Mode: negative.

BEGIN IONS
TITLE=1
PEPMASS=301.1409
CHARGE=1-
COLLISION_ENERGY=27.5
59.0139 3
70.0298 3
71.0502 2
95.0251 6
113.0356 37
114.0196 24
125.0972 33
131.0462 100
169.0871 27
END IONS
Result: Ion formula C13H21N2O6-; adduct and structure open. (p = 0.99).
Annotated peaks: m/z 95.0251 C4H3N2O-; m/z 113.0356 C4H5N2O2-; m/z 114.0196 C4H4NO3-; m/z 125.0972 C8H13O-; m/z 131.0462 C4H7N2O3-; m/z 169.0871 C9H13O3-

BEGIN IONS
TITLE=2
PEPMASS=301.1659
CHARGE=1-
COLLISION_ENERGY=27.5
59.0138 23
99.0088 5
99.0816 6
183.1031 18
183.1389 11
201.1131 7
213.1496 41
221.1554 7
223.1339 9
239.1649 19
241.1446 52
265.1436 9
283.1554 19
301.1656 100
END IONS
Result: Ion formula C15H25O6-; adduct and structure open. (p = 1.00).
Annotated peaks: m/z 59.0138 C2H3O2-; m/z 99.0088 C4H3O3-; m/z 99.0816 C6H11O-; m/z 183.1031 C10H15O3-; m/z 183.1389 C11H19O2-; m/z 201.1131 C10H17O4-; m/z 213.1496 C12H21O3-; m/z 221.1554 C14H21O2-; m/z 223.1339 C13H19O3-; m/z 239.1649 C14H23O3-; m/z 241.1446 C13H21O4-; m/z 283.1554 C15H23O5-; m/z 301.1656 C15H25O6- (precursor)

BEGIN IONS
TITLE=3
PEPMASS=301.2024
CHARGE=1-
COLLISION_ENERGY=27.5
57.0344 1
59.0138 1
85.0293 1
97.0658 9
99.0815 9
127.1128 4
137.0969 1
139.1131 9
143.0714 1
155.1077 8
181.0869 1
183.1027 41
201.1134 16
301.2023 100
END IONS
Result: Ion formula C16H29O5-; adduct and structure open. Class: Fatty Acyls. (p = 1.00).
Annotated peaks: m/z 97.0658 C6H9O-; m/z 99.0815 C6H11O-; m/z 127.1128 C8H15O-; m/z 139.1131 C9H15O-; m/z 155.1077 C9H15O2-; m/z 183.1027 C10H15O3-; m/z 201.1134 C10H17O4-; m/z 301.2023 C16H29O5- (precursor)

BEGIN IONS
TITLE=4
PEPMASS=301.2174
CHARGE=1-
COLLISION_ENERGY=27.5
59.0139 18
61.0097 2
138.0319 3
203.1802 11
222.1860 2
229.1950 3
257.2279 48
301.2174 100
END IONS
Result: Ion formula C20H29O2-; adduct and structure open. Class: Fatty Acyls. (p = 1.00).
Annotated peaks: m/z 59.0139 C2H3O2-; m/z 203.1802 C15H23-; m/z 257.2279 C19H29-; m/z 301.2174 C20H29O2- (precursor)

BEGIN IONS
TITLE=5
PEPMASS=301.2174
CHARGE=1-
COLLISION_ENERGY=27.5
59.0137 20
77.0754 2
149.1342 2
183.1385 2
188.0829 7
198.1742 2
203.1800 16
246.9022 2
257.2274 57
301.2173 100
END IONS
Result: Ion formula C20H29O2-; adduct and structure open. Class: Fatty Acyls. (p = 1.00).
Annotated peaks: m/z 59.0137 C2H3O2-; m/z 183.1385 C11H19O2-; m/z 203.1800 C15H23-; m/z 257.2274 C19H29-; m/z 301.2173 C20H29O2- (precursor)

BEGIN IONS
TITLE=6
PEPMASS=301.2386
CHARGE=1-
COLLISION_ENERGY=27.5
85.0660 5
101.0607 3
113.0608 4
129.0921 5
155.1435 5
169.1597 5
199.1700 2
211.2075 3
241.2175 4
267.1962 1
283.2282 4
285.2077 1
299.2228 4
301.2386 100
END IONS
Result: Ion formula C17H33O4-; adduct and structure open. (p = 1.00).
Annotated peaks: m/z 85.0660 C5H9O-; m/z 101.0607 C5H9O2-; m/z 113.0608 C6H9O2-; m/z 129.0921 C7H13O2-; m/z 155.1435 C10H19O-; m/z 169.1597 C11H21O-; m/z 199.1700 C12H23O2-; m/z 211.2075 C14H27O-; m/z 241.2175 C15H29O2-; m/z 267.1962 C16H27O3-; m/z 283.2282 C17H31O3-; m/z 285.2077 C16H29O4-; m/z 301.2386 C17H33O4- (precursor)

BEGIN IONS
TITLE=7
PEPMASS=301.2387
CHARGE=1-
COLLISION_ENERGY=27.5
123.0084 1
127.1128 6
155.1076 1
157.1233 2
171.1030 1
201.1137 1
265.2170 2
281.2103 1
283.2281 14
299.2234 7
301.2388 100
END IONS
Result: Ion formula C17H33O4-; adduct and structure open. (p = 1.00).
Annotated peaks: m/z 127.1128 C8H15O-; m/z 155.1076 C9H15O2-; m/z 157.1233 C9H17O2-; m/z 171.1030 C9H15O3-; m/z 201.1137 C10H17O4-; m/z 265.2170 C17H29O2-; m/z 283.2281 C17H31O3-; m/z 301.2388 C17H33O4- (precursor)

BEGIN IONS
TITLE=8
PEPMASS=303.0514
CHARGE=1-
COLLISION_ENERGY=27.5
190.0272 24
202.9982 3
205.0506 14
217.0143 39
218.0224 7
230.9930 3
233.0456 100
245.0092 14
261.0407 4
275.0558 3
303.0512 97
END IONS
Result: Ion formula C15H11O7-; adduct and structure open. (p = 1.00).
Annotated peaks: m/z 190.0272 C10H6O4-•; m/z 205.0506 C11H9O4-; m/z 233.0456 C12H9O5-; m/z 261.0407 C13H9O6-; m/z 303.0512 C15H11O7- (precursor)

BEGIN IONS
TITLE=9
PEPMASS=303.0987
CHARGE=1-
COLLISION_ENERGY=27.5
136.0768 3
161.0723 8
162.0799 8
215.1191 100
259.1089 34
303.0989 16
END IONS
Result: Ion formula C15H15N2O5-; adduct and structure open. (p = 1.00).
Annotated peaks: m/z 161.0723 C9H9N2O-; m/z 215.1191 C13H15N2O-; m/z 259.1089 C14H15N2O3-; m/z 303.0989 C15H15N2O5- (precursor)

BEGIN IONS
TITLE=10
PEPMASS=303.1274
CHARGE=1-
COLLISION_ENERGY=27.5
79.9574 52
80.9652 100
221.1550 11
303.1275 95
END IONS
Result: Ion formula C14H23O5S-; adduct and structure open. (p = 0.92).
Annotated peaks: m/z 80.9652 HO3S-; m/z 221.1550 C14H21O2-; m/z 303.1275 C14H23O5S- (precursor)

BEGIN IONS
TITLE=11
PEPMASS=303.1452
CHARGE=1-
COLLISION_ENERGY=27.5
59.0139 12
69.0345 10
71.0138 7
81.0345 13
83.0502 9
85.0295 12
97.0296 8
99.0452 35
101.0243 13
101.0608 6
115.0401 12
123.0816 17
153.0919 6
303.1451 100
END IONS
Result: Ion C14H23O7-, likely [M-H]- of C14H24O7; structure open. (p = 0.96).
Annotated peaks: m/z 59.0139 C2H3O2-; m/z 69.0345 C4H5O-; m/z 71.0138 C3H3O2-; m/z 81.0345 C5H5O-; m/z 83.0502 C5H7O-; m/z 85.0295 C4H5O2-; m/z 97.0296 C5H5O2-; m/z 99.0452 C5H7O2-; m/z 101.0243 C4H5O3-; m/z 101.0608 C5H9O2-; m/z 115.0401 C5H7O3-; m/z 123.0816 C8H11O-; m/z 153.0919 C9H13O2-; m/z 303.1451 C14H23O7- (precursor)

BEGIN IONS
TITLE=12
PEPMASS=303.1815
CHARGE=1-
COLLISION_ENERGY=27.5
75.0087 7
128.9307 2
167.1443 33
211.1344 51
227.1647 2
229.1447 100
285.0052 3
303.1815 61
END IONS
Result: Ion formula C15H27O6-; adduct and structure open. (p = 1.00).
Annotated peaks: m/z 75.0087 C2H3O3-; m/z 167.1443 C11H19O-; m/z 211.1344 C12H19O3-; m/z 229.1447 C12H21O4-; m/z 303.1815 C15H27O6- (precursor)

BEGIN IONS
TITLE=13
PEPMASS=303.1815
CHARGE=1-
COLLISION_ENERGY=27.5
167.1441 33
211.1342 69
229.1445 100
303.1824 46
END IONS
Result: Ion formula C15H27O6-; adduct and structure open. (p = 1.00).
Annotated peaks: m/z 167.1441 C11H19O-; m/z 211.1342 C12H19O3-; m/z 229.1445 C12H21O4-; m/z 303.1824 C15H27O6- (precursor)

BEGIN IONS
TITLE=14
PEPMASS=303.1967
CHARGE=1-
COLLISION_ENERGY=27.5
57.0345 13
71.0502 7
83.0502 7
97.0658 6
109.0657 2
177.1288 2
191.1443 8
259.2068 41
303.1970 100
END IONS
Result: Ion C19H27O3-, likely [M-H]- of C19H28O3; structure open. (p = 0.99).
Possible structures for C19H28O3 [M-H]- (probability): 0.30 CC(=CC=CC1C(C)C=CC2CC(C)C(O)C(C)C21)C(=O)O; 0.70 other
Annotated peaks: m/z 57.0345 C3H5O-; m/z 71.0502 C4H7O-; m/z 83.0502 C5H7O-; m/z 97.0658 C6H9O-; m/z 109.0657 C7H9O-; m/z 177.1288 C12H17O-; m/z 191.1443 C13H19O-; m/z 259.2068 C18H27O-; m/z 303.1970 C19H27O3- (precursor)

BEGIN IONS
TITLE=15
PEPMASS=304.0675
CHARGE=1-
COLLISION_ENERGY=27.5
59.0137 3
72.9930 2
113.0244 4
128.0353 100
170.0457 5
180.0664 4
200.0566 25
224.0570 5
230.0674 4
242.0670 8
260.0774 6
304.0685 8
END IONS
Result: Ion C11H14NO9-, likely [M-H]- of C11H15NO9; structure open. Class: Carboxylic acids and derivatives. (p = 0.99).
Possible structures for C11H15NO9 [M-H]- (probability): 0.09 O=C(O)C1OC(O)(CN2C(=O)CCC2C(=O)O)C(O)C1O (in silico); 0.03 O=C(O)C(=O)C(O)C(O)C(O)CN1C(=O)CCC1C(=O)O (in silico); 0.88 other
Annotated peaks: m/z 128.0353 C5H6NO3-; m/z 170.0457 C7H8NO4-; m/z 180.0664 C9H10NO3-; m/z 200.0566 C8H10NO5-; m/z 224.0570 C10H10NO5-; m/z 242.0670 C10H12NO6-; m/z 260.0774 C10H14NO7-; m/z 304.0685 C11H14NO9- (precursor)

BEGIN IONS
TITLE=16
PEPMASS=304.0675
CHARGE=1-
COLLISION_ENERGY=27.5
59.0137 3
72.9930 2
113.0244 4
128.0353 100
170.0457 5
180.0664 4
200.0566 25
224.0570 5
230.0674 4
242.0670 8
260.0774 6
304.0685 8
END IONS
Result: Ion C11H14NO9-, likely [M-H]- of C11H15NO9; structure open. Class: Carboxylic acids and derivatives. (p = 0.99).
Possible structures for C11H15NO9 [M-H]- (probability): 0.09 O=C(O)C1OC(O)(CN2C(=O)CCC2C(=O)O)C(O)C1O (in silico); 0.03 O=C(O)C(=O)C(O)C(O)C(O)CN1C(=O)CCC1C(=O)O (in silico); 0.88 other
Annotated peaks: m/z 128.0353 C5H6NO3-; m/z 170.0457 C7H8NO4-; m/z 180.0664 C9H10NO3-; m/z 200.0566 C8H10NO5-; m/z 224.0570 C10H10NO5-; m/z 242.0670 C10H12NO6-; m/z 260.0774 C10H14NO7-; m/z 304.0685 C11H14NO9- (precursor)

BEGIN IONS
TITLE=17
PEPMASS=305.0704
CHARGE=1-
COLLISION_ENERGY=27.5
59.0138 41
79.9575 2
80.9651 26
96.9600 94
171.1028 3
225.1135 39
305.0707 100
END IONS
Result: Ion C12H17O7S-, likely [M-H]- of C12H18O7S; structure open. (p = 0.98).
Possible structures for C12H18O7S [M-H]- (probability): 0.30 Sulfo jasmonate, O=C(O)CC1CCC(=O)C1CC=CCCOS(=O)(=O)O; 0.07 CC(C=CCC1C(=O)CCC1CC(=O)O)OS(=O)(=O)O; 0.63 other
Annotated peaks: m/z 59.0138 C2H3O2-; m/z 80.9651 HO3S-; m/z 96.9600 HO4S-; m/z 225.1135 C12H17O4-; m/z 305.0707 C12H17O7S- (precursor)

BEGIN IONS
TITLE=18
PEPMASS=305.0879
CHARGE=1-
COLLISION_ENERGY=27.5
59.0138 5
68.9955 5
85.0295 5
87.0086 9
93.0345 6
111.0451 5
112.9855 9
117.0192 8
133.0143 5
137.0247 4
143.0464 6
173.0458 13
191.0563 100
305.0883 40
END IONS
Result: Ion C12H17O9-, likely [M-H]- of C12H18O9; structure open. Class: Organooxygen compounds. (p = 0.80).
Possible structures (probability): 0.11 CC=CC(=O)OC1CC(O)(C(=O)O)CC(O)C1O as [M+HCOO]- (in silico); 0.05 O=C(O)CCCC(=O)OC1CC(O)(C(=O)O)CC(O)C1O as [M-H]- (in silico); 0.84 other
Annotated peaks: m/z 59.0138 C2H3O2-; m/z 85.0295 C4H5O2-; m/z 87.0086 C3H3O3-; m/z 93.0345 C6H5O-; m/z 111.0451 C6H7O2-; m/z 117.0192 C4H5O4-; m/z 133.0143 C4H5O5-; m/z 137.0247 C7H5O3-; m/z 173.0458 C7H9O5-; m/z 191.0563 C7H11O6-; m/z 305.0883 C12H17O9- (precursor)

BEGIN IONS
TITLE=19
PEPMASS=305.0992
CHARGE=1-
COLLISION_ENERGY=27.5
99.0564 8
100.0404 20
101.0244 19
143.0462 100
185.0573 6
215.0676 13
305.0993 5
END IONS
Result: Ion formula probably C11H17N2O8-. Class: Carboxylic acids and derivatives. (p = 0.82).
Annotated peaks: m/z 99.0564 C4H7N2O-; m/z 100.0404 C4H6NO2-; m/z 101.0244 C4H5O3-; m/z 143.0462 C5H7N2O3-; m/z 185.0573 C7H9N2O4-; m/z 215.0676 C8H11N2O5-; m/z 305.0993 C11H17N2O8- (precursor)

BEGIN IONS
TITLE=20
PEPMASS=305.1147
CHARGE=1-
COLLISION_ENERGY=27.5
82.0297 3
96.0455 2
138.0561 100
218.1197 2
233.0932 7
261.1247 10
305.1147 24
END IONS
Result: Ion C15H17N2O5-, likely [M-H]- of C15H18N2O5; structure open. (p = 0.99).
Annotated peaks: m/z 138.0561 C7H8NO2-; m/z 233.0932 C12H13N2O3-; m/z 261.1247 C14H17N2O3-; m/z 305.1147 C15H17N2O5- (precursor)

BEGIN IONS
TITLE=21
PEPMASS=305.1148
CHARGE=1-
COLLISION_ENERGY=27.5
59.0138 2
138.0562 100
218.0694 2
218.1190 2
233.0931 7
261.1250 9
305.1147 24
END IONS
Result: Ion C15H17N2O5-, likely [M-H]- of C15H18N2O5; structure open. (p = 0.99).
Annotated peaks: m/z 138.0562 C7H8NO2-; m/z 233.0931 C12H13N2O3-; m/z 261.1250 C14H17N2O3-; m/z 305.1147 C15H17N2O5- (precursor)

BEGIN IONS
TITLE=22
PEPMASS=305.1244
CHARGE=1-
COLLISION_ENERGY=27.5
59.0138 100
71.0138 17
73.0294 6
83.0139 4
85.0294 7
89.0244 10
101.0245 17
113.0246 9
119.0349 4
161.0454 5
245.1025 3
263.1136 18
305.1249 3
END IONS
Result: Ion formula C13H21O8-; adduct and structure open. (p = 1.00).
Annotated peaks: m/z 59.0138 C2H3O2-; m/z 71.0138 C3H3O2-; m/z 73.0294 C3H5O2-; m/z 85.0294 C4H5O2-; m/z 89.0244 C3H5O3-; m/z 101.0245 C4H5O3-; m/z 113.0246 C5H5O3-; m/z 119.0349 C4H7O4-; m/z 161.0454 C6H9O5-; m/z 263.1136 C11H19O7-; m/z 305.1249 C13H21O8- (precursor)

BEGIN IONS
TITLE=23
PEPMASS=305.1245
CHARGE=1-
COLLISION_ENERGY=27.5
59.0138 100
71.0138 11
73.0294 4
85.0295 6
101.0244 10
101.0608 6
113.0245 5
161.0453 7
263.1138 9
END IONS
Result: Ion formula C13H21O8-; adduct and structure open. (p = 1.00).
Annotated peaks: m/z 59.0138 C2H3O2-; m/z 71.0138 C3H3O2-; m/z 85.0295 C4H5O2-; m/z 101.0244 C4H5O3-; m/z 101.0608 C5H9O2-; m/z 113.0245 C5H5O3-; m/z 161.0453 C6H9O5-; m/z 263.1138 C11H19O7-

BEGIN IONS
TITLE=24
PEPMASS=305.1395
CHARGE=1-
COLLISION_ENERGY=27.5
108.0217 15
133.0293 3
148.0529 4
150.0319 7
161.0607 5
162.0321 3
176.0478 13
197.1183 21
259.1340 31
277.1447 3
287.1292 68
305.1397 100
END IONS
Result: Ion formula C17H21O5-; adduct and structure open. (p = 0.99).
Annotated peaks: m/z 108.0217 C6H4O2-•; m/z 133.0293 C8H5O2-; m/z 150.0319 C8H6O3-•; m/z 161.0607 C10H9O2-; m/z 176.0478 C10H8O3-•; m/z 197.1183 C11H17O3-; m/z 259.1340 C16H19O3-; m/z 277.1447 C16H21O4-; m/z 287.1292 C17H19O4-; m/z 305.1397 C17H21O5- (precursor)

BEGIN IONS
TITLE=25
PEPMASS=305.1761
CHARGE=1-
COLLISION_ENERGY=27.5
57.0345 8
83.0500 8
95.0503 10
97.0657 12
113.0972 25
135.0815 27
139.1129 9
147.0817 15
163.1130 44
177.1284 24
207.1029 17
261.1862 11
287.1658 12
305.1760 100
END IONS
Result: Ion C18H25O4-, likely [M-H]- of C18H26O4; structure open. Class: Fatty Acyls. (p = 1.00).
Possible structures for C18H26O4 [M-H]- (probability): 0.08 6-[2-oxo-5-(3-oxohept-1-enyl)cyclopentyl]hex-4-enoic acid, CCCCC(=O)C=CC1CCC(=O)C1CC=CCCC(=O)O; 0.08 CCCCCC(=O)C=CC1=C(CCCCC(=O)O)CCC1=O (in silico); 0.06 CCCC(=O)C=CC1CCC(=O)C1CC=CCCCC(=O)O; 0.04 CCCCCC(=O)C=CC1C=CC(=O)C1CCCCC(=O)O (in silico); 0.74 other
Annotated peaks: m/z 57.0345 C3H5O-; m/z 83.0500 C5H7O-; m/z 95.0503 C6H7O-; m/z 97.0657 C6H9O-; m/z 113.0972 C7H13O-; m/z 135.0815 C9H11O-; m/z 139.1129 C9H15O-; m/z 147.0817 C10H11O-; m/z 163.1130 C11H15O-; m/z 177.1284 C12H17O-; m/z 207.1029 C12H15O3-; m/z 261.1862 C17H25O2-; m/z 287.1658 C18H23O3-; m/z 305.1760 C18H25O4- (precursor)

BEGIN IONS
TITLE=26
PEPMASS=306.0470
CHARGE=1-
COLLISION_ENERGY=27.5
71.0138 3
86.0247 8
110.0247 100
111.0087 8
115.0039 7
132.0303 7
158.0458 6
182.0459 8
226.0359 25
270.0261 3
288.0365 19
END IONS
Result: Ion C10H12NO10-, likely [M-H]- of C10H13NO10; structure open. Class: Carboxylic acids and derivatives. (p = 1.00).
Possible structures for C10H13NO10 [M-H]- (probability): 0.29 3-(1,2-dicarboxyethylcarbamoyl)-3-hydroxypentanedioic acid, O=C(O)CC(NC(=O)C(O)(CC(=O)O)CC(=O)O)C(=O)O; 0.18 O=C(O)CC(NC(=O)CC(O)(CC(=O)O)C(=O)O)C(=O)O; 0.53 other
Annotated peaks: m/z 86.0247 C3H4NO2-; m/z 110.0247 C5H4NO2-; m/z 111.0087 C5H3O3-; m/z 115.0039 C4H3O4-; m/z 132.0303 C4H6NO4-; m/z 158.0458 C6H8NO4-; m/z 182.0459 C8H8NO4-; m/z 226.0359 C9H8NO6-; m/z 288.0365 C10H10NO9-

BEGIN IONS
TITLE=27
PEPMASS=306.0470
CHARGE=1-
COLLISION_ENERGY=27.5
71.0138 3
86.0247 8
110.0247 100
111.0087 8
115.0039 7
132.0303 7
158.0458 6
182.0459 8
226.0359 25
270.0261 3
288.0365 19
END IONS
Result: Ion C10H12NO10-, likely [M-H]- of C10H13NO10; structure open. Class: Carboxylic acids and derivatives. (p = 1.00).
Possible structures for C10H13NO10 [M-H]- (probability): 0.29 3-(1,2-dicarboxyethylcarbamoyl)-3-hydroxypentanedioic acid, O=C(O)CC(NC(=O)C(O)(CC(=O)O)CC(=O)O)C(=O)O; 0.18 O=C(O)CC(NC(=O)CC(O)(CC(=O)O)C(=O)O)C(=O)O; 0.53 other
Annotated peaks: m/z 86.0247 C3H4NO2-; m/z 110.0247 C5H4NO2-; m/z 111.0087 C5H3O3-; m/z 115.0039 C4H3O4-; m/z 132.0303 C4H6NO4-; m/z 158.0458 C6H8NO4-; m/z 182.0459 C8H8NO4-; m/z 226.0359 C9H8NO6-; m/z 288.0365 C10H10NO9-

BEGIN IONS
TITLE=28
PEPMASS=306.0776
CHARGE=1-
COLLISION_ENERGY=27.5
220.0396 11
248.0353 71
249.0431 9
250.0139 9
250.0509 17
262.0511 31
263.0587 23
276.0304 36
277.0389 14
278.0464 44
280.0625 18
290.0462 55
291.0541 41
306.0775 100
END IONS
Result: Ion C18H12NO4-, likely [M-H]- of C18H13NO4; structure open. (p = 0.99).
Possible structures for C18H13NO4 [M-H]- (probability): 0.31 COc1cc2ccnc3c2c(c1OC)C(=O)c1cc(O)ccc1-3; 0.13 COc1cc2cc[nH]c3c4c(c(c1OC)c2=3)C=CC(=O)C(=O)C=4; 0.07 COc1cc2ccnc3c2c(c1OC)-c1ccc(O)cc1C3=O; 0.06 8,9-dimethoxy-5H-benzo[b]carbazole-6,11-dione, COc1cc2c(cc1OC)C(=O)c1c([nH]c3ccccc13)C2=O; 0.43 other
Annotated peaks: m/z 250.0509 C15H8NO3-; m/z 263.0587 C16H9NO3-•; m/z 280.0625 C16H10NO4-; m/z 291.0541 C17H9NO4-•; m/z 306.0775 C18H12NO4- (precursor)

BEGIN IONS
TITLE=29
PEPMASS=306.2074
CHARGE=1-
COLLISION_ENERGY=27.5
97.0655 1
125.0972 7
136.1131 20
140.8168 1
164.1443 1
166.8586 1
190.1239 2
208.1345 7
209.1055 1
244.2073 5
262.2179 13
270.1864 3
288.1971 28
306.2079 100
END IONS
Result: Ion C18H28NO3-, likely [M-H]- of C18H29NO3; structure open. (p = 1.00).
Possible structures for C18H29NO3 [M-H]- (probability): 0.18 CCCCCc1ccc(C(=O)CCCCCCCC(=O)O)[nH]1 (in silico); 0.82 other
Annotated peaks: m/z 125.0972 C8H13O-; m/z 136.1131 C9H14N-; m/z 190.1239 C12H16NO-; m/z 208.1345 C12H18NO2-; m/z 244.2073 C17H26N-; m/z 262.2179 C17H28NO-; m/z 270.1864 C18H24NO-; m/z 288.1971 C18H26NO2-; m/z 306.2079 C18H28NO3- (precursor)

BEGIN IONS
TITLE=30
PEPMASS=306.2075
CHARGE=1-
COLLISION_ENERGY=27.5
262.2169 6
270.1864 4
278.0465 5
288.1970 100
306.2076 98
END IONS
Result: Ion C18H28NO3-, likely [M-H]- of C18H29NO3; structure open. (p = 0.92).
Possible structures for C18H29NO3 [M-H]- (probability): 0.11 12-(4-hydroxyanilino)dodecanoic acid, O=C(O)CCCCCCCCCCCNc1ccc(O)cc1; 0.06 CC1CC(NC(=O)C2C3CCC(C3)C2C(=O)O)CC(C)(C)C1; 0.83 other
Annotated peaks: m/z 262.2169 C17H28NO-; m/z 288.1970 C18H26NO2-; m/z 306.2076 C18H28NO3- (precursor)

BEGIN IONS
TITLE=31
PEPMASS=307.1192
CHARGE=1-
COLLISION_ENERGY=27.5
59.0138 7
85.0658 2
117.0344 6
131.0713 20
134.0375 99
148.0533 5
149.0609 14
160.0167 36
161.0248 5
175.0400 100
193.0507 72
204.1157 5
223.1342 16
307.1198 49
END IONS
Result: Ion formula C16H19O6-; adduct and structure open. Class: Cinnamic acids and derivatives. (p = 0.99).
Annotated peaks: m/z 59.0138 C2H3O2-; m/z 117.0344 C8H5O-; m/z 131.0713 C6H11O3-; m/z 134.0375 C8H6O2-•; m/z 149.0609 C9H9O2-; m/z 161.0248 C9H5O3-; m/z 175.0400 C10H7O3-; m/z 193.0507 C10H9O4-; m/z 223.1342 C13H19O3-; m/z 307.1198 C16H19O6- (precursor)

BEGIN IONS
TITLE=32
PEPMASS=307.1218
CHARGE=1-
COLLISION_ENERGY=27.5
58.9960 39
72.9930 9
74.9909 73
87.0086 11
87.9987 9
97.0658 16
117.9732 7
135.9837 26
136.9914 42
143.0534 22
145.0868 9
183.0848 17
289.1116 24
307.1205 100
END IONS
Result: Ion formula probably C13H23O6S-. (p = 0.62).
Annotated peaks: m/z 58.9960 C2H3S-; m/z 72.9930 C2HO3-; m/z 74.9909 C2H3OS-; m/z 87.0086 C3H3O3-; m/z 97.0658 C6H9O-; m/z 136.9914 C3H5O4S-; m/z 143.0534 C7H11OS-; m/z 145.0868 C7H13O3-; m/z 183.0848 C10H15OS-; m/z 289.1116 C13H21O5S-; m/z 307.1205 C13H23O6S- (precursor)

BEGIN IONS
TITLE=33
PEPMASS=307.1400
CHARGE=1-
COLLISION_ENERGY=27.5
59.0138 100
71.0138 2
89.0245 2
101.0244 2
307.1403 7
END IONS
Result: Ion formula C13H23O8-; adduct and structure open. (p = 0.96).
Annotated peaks: m/z 59.0138 C2H3O2-; m/z 307.1403 C13H23O8- (precursor)

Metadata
Study organism: Coptis chinensis
Acquired on: Q Exactive
Project: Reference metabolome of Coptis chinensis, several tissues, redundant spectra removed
